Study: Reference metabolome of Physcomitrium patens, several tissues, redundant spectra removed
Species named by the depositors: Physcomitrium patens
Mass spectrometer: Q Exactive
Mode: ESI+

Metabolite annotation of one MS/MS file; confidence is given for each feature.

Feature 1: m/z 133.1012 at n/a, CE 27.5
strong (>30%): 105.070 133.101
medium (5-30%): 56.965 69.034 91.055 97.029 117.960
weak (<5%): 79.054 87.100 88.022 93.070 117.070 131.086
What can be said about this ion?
Ion formula C10H13+; adduct and structure open.
Peaks: 79.054: C6H7+ (C4H6 lost) | 91.055: C7H7+ (C3H6 lost) | 93.070: C7H9+ (C3H4 lost) | 105.070: C8H9+ (C2H4 lost) | 117.070: C9H9+ (CH4 lost) | 133.101: C10H13+ (precursor)

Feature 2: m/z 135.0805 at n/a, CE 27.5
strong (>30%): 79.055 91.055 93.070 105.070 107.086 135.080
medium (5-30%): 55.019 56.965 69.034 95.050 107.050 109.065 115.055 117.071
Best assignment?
Ion formula C9H11O+; adduct and structure open.
Peaks: 55.019: C3H3O+ (C6H8 lost) | 69.034: C4H5O+ (C5H6 lost) | 79.055: C6H7+ (C3H4O lost) | 91.055: C7H7+ (C2H4O lost) | 93.070: C7H9+ (C2H2O lost) | 95.050: C6H7O+ (C3H4 lost) | 105.070: C8H9+ (CH2O lost) | 107.050: C7H7O+ (C2H4 lost) | 107.086: C8H11+ (CO lost) | 109.065: C7H9O+ (C2H2 lost) | 117.071: C9H9+ (H2O lost) | 135.080: C9H11O+ (precursor)

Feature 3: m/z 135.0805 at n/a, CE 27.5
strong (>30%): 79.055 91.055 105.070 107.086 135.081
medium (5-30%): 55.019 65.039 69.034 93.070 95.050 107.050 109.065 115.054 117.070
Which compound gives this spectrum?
Ion formula C9H11O+; adduct and structure open.
Peaks: 55.019: C3H3O+ (C6H8 lost) | 65.039: C5H5+ (C4H6O lost) | 69.034: C4H5O+ (C5H6 lost) | 79.055: C6H7+ (C3H4O lost) | 91.055: C7H7+ (C2H4O lost) | 93.070: C7H9+ (C2H2O lost) | 95.050: C6H7O+ (C3H4 lost) | 105.070: C8H9+ (CH2O lost) | 107.050: C7H7O+ (C2H4 lost) | 107.086: C8H11+ (CO lost) | 109.065: C7H9O+ (C2H2 lost) | 117.070: C9H9+ (H2O lost) | 135.081: C9H11O+ (precursor)

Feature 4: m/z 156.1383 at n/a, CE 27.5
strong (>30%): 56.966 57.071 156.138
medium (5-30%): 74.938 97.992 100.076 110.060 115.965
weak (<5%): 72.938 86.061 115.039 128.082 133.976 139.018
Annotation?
Ion formula C9H18NO+; adduct and structure open.
Peaks: 57.071: C4H9+ (C5H9NO lost) | 86.061: C4H8NO+ (C5H10 lost) | 100.076: C5H10NO+ (C4H8 lost) | 156.138: C9H18NO+ (precursor)

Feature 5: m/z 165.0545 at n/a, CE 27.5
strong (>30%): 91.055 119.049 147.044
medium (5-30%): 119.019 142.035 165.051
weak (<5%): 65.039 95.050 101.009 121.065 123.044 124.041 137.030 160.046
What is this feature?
Neutral formula C9H8O3 ([M+H]+); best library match p-coumaric acid, SMILES O=C(O)C=Cc1ccc(O)cc1. Could also be 3-hydroxycinnamic acid (O=C(O)C=Cc1cccc(O)c1).
Peaks: 65.039: C5H5+ | 91.055: C7H7+ (C2H2O3 lost) | 95.050: C6H7O+ (C3H2O2 lost) | 119.049: C8H7O+ (CH2O2 lost) | 123.044: C7H7O2+ (C2H2O lost) | 147.044: C9H7O2+ (H2O lost)

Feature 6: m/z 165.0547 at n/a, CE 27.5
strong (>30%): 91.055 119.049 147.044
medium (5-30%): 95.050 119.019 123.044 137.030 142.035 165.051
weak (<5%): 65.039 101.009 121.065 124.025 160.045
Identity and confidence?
Putatively p-coumaric acid (C9H8O3, [M+H]+): c1cc(C=CC(=O)O)ccc1O Could also be 3-hydroxycinnamic acid (O=C(O)C=Cc1cccc(O)c1).
Peaks: 65.039: C5H5+ | 91.055: C7H7+ (C2H2O3 lost) | 95.050: C6H7O+ (C3H2O2 lost) | 119.049: C8H7O+ (CH2O2 lost) | 123.044: C7H7O2+ (C2H2O lost) | 147.044: C9H7O2+ (H2O lost)

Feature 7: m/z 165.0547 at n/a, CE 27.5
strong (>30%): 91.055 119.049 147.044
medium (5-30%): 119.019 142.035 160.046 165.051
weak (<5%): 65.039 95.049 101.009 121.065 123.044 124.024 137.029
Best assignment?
[M+H]+, C9H8O3, O=C(O)C=Cc1ccc(O)cc1, p-coumaric acid [level 2] The isomer 3-hydroxycinnamic acid (O=C(O)C=Cc1cccc(O)c1) fits about as well.
Peaks: 65.039: C5H5+ | 91.055: C7H7+ (C2H2O3 lost) | 95.049: C6H7O+ (C3H2O2 lost) | 119.049: C8H7O+ (CH2O2 lost) | 123.044: C7H7O2+ (C2H2O lost) | 147.044: C9H7O2+ (H2O lost)

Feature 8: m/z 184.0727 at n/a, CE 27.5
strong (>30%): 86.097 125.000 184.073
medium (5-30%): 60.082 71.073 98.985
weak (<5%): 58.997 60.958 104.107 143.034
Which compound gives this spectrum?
[M]+, C5H15NO4P, C[N+](C)(C)CCOP(=O)(O)O, Phosphocholine [level 2].
Peaks: 60.082: C3H10N+ protonated trimethylamine | 86.097: C5H12N+ (H3PO4 lost) | 98.985: H4O4P+ (C5H11N lost) | 104.107: C5H14NO+ choline | 125.000: C2H6O4P+ (C3H9N lost) | 184.073: C5H15NO4P+ (precursor)

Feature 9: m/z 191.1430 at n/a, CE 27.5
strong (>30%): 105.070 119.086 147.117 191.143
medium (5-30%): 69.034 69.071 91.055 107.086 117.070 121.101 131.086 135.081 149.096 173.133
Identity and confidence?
Ion formula C13H19O+; adduct and structure open.
Peaks: 69.034: C4H5O+ | 69.071: C5H9+ | 91.055: C7H7+ | 105.070: C8H9+ (C5H10O lost) | 107.086: C8H11+ (C5H8O lost) | 117.070: C9H9+ (C4H10O lost) | 119.086: C9H11+ (C4H8O lost) | 121.101: C9H13+ (C4H6O lost) | 131.086: C10H11+ (C3H8O lost) | 135.081: C9H11O+ (C4H8 lost) | 147.117: C11H15+ (C2H4O lost) | 149.096: C10H13O+ (C3H6 lost) | 173.133: C13H17+ (H2O lost) | 191.143: C13H19O+ (precursor)

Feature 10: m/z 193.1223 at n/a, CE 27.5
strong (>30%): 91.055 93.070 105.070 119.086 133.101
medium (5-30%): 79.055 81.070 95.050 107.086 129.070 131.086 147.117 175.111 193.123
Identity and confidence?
Ion formula C12H17O2+; adduct and structure open.
Peaks: 79.055: C6H7+ | 81.070: C6H9+ | 91.055: C7H7+ | 93.070: C7H9+ | 95.050: C6H7O+ (C6H10O lost) | 105.070: C8H9+ (C4H8O2 lost) | 107.086: C8H11+ (C4H6O2 lost) | 119.086: C9H11+ (C3H6O2 lost) | 129.070: C10H9+ (C2H8O2 lost) | 131.086: C10H11+ (C2H6O2 lost) | 133.101: C10H13+ (C2H4O2 lost) | 147.117: C11H15+ (CH2O2 lost) | 175.111: C12H15O+ (H2O lost) | 193.123: C12H17O2+ (precursor)

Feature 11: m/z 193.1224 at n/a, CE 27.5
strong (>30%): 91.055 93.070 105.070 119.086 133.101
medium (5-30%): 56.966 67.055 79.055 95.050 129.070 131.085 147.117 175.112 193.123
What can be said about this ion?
Ion formula C12H17O2+; adduct and structure open.
Peaks: 67.055: C5H7+ | 79.055: C6H7+ | 91.055: C7H7+ | 93.070: C7H9+ | 95.050: C6H7O+ (C6H10O lost) | 105.070: C8H9+ (C4H8O2 lost) | 119.086: C9H11+ (C3H6O2 lost) | 129.070: C10H9+ (C2H8O2 lost) | 131.085: C10H11+ (C2H6O2 lost) | 133.101: C10H13+ (C2H4O2 lost) | 147.117: C11H15+ (CH2O2 lost) | 175.112: C12H15O+ (H2O lost) | 193.123: C12H17O2+ (precursor)

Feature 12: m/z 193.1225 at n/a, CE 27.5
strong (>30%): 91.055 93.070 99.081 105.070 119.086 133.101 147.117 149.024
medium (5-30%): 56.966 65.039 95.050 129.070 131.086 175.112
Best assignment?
Ion formula C12H17O2+; adduct and structure open.
Peaks: 65.039: C5H5+ | 91.055: C7H7+ | 93.070: C7H9+ | 95.050: C6H7O+ (C6H10O lost) | 99.081: C6H11O+ (C6H6O lost) | 105.070: C8H9+ (C4H8O2 lost) | 119.086: C9H11+ (C3H6O2 lost) | 129.070: C10H9+ (C2H8O2 lost) | 131.086: C10H11+ (C2H6O2 lost) | 133.101: C10H13+ (C2H4O2 lost) | 147.117: C11H15+ (CH2O2 lost) | 175.112: C12H15O+ (H2O lost)

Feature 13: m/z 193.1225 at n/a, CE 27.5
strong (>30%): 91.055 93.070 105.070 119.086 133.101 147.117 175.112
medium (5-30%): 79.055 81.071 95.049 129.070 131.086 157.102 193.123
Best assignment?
Ion formula C12H17O2+; adduct and structure open.
Peaks: 79.055: C6H7+ | 81.071: C6H9+ | 91.055: C7H7+ | 93.070: C7H9+ | 95.049: C6H7O+ (C6H10O lost) | 105.070: C8H9+ (C4H8O2 lost) | 119.086: C9H11+ (C3H6O2 lost) | 129.070: C10H9+ (C2H8O2 lost) | 131.086: C10H11+ (C2H6O2 lost) | 133.101: C10H13+ (C2H4O2 lost) | 147.117: C11H15+ (CH2O2 lost) | 157.102: C12H13+ (2 H2O lost) | 175.112: C12H15O+ (H2O lost) | 193.123: C12H17O2+ (precursor)

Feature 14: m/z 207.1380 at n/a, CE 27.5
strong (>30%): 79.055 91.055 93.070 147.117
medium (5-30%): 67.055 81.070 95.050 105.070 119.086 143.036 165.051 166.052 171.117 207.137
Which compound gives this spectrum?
Ion formula C13H19O2+; adduct and structure open.
Peaks: 67.055: C5H7+ | 79.055: C6H7+ | 81.070: C6H9+ | 91.055: C7H7+ | 93.070: C7H9+ | 95.050: C6H7O+ | 105.070: C8H9+ | 119.086: C9H11+ (C4H8O2 lost) | 147.117: C11H15+ (C2H4O2 lost) | 171.117: C13H15+ (2 H2O lost) | 207.137: C13H19O2+ (precursor)

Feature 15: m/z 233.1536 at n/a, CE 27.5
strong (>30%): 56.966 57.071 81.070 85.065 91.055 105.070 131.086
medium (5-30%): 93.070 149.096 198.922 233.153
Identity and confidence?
Ion formula C15H21O2+; adduct and structure open.
Peaks: 57.071: C4H9+ | 81.070: C6H9+ | 85.065: C5H9O+ | 91.055: C7H7+ | 93.070: C7H9+ | 105.070: C8H9+ | 131.086: C10H11+ | 149.096: C10H13O+ (C5H8O lost) | 233.153: C15H21O2+ (precursor)

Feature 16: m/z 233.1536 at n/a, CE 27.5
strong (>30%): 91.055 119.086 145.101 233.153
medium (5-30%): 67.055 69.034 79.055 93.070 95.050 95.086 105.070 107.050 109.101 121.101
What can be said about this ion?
Ion formula C15H21O2+; adduct and structure open. Class: Prenol lipids.
Peaks: 67.055: C5H7+ | 69.034: C4H5O+ | 79.055: C6H7+ | 91.055: C7H7+ | 93.070: C7H9+ | 95.050: C6H7O+ | 95.086: C7H11+ | 105.070: C8H9+ | 107.050: C7H7O+ | 109.101: C8H13+ | 119.086: C9H11+ | 121.101: C9H13+ | 145.101: C11H13+ (C4H8O2 lost) | 233.153: C15H21O2+ (precursor)

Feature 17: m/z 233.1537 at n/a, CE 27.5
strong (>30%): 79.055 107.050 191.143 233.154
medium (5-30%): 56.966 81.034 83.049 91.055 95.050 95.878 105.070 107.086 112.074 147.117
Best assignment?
Ion formula C15H21O2+; adduct and structure open.
Peaks: 79.055: C6H7+ | 81.034: C5H5O+ | 83.049: C5H7O+ | 91.055: C7H7+ | 95.050: C6H7O+ | 105.070: C8H9+ | 107.050: C7H7O+ | 107.086: C8H11+ | 147.117: C11H15+ (C4H6O2 lost) | 191.143: C13H19O+ (C2H2O lost) | 233.154: C15H21O2+ (precursor)

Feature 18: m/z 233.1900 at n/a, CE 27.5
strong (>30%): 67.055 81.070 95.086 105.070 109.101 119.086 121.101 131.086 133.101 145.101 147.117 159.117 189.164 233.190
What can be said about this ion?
Ion formula C16H25O+; adduct and structure open.
Peaks: 67.055: C5H7+ | 81.070: C6H9+ | 95.086: C7H11+ | 105.070: C8H9+ | 109.101: C8H13+ | 119.086: C9H11+ | 121.101: C9H13+ | 131.086: C10H11+ | 133.101: C10H13+ | 145.101: C11H13+ (C5H12O lost) | 147.117: C11H15+ (C5H10O lost) | 159.117: C12H15+ (C4H10O lost) | 189.164: C14H21+ (C2H4O lost) | 233.190: C16H25O+ (precursor)

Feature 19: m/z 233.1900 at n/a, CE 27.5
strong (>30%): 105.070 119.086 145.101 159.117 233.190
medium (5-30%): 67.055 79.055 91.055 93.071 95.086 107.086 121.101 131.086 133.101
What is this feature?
Ion formula C16H25O+; adduct and structure open.
Peaks: 67.055: C5H7+ | 79.055: C6H7+ | 91.055: C7H7+ | 93.071: C7H9+ | 95.086: C7H11+ | 105.070: C8H9+ | 107.086: C8H11+ | 119.086: C9H11+ | 121.101: C9H13+ | 131.086: C10H11+ | 133.101: C10H13+ | 145.101: C11H13+ (C5H12O lost) | 159.117: C12H15+ (C4H10O lost) | 233.190: C16H25O+ (precursor)

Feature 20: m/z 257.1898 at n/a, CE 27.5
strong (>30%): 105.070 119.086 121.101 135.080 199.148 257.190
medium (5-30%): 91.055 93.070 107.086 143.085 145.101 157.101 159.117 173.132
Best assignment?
Ion formula C18H25O+; adduct and structure open. Class: Prenol lipids.
Peaks: 91.055: C7H7+ | 93.070: C7H9+ | 105.070: C8H9+ | 107.086: C8H11+ | 119.086: C9H11+ | 121.101: C9H13+ | 135.080: C9H11O+ | 143.085: C11H11+ | 145.101: C11H13+ | 157.101: C12H13+ | 159.117: C12H15+ (C6H10O lost) | 173.132: C13H17+ (C5H8O lost) | 199.148: C15H19+ (C3H6O lost) | 257.190: C18H25O+ (precursor)
